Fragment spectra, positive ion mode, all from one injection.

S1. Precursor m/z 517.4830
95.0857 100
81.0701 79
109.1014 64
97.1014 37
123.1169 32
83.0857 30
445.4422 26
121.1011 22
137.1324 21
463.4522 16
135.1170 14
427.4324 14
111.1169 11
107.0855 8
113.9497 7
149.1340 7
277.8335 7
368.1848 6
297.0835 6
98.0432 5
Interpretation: Ion C31H65O5+, likely [M+H]+ of C31H64O5; structure open. Likely class: Fatty Acyls. Observed at 10.0 min.
Peak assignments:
  81.0701 = C6H9+
  83.0857 = C6H11+
  95.0857 = C7H11+
  97.1014 = C7H13+
  107.0855 = C8H11+
  109.1014 = C8H13+
  111.1169 = C8H15+
  135.1170 = C10H15+
  137.1324 = C10H17+
  445.4422 = C31H57O+
  463.4522 = C31H59O2+

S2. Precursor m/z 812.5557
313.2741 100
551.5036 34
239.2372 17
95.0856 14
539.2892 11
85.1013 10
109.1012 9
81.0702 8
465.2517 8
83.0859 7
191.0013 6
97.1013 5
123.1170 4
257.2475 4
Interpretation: Lipid: SQDG 16:0_16:0 (C41H78O12S, [M+NH4]+). Branching and the place of the chain on the backbone are not determined. Observed at 10.1 min.
Peak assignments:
  81.0702 = C6H9+
  83.0859 = C6H11+
  85.1013 = C6H13+
  95.0856 = C7H11+
  97.1013 = C7H13+
  109.1012 = C8H13+
  191.0013 = C6H7O5S+
  239.2372 = C16H31O+
  257.2475 = C16H33O2+
  313.2741 = C19H37O3+
  465.2517 = C22H41O8S+
  539.2892 = C25H47O10S+
  551.5036 = C35H67O4+

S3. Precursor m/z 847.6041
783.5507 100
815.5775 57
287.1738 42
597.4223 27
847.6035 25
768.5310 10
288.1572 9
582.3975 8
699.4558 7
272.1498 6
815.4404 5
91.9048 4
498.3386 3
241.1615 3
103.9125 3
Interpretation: No annotation. Observed at 10.2 min.

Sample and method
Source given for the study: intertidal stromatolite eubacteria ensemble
Instrument: Q Exactive
Preparation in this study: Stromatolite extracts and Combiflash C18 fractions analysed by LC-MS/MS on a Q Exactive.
Setting: intertidal pool
Title: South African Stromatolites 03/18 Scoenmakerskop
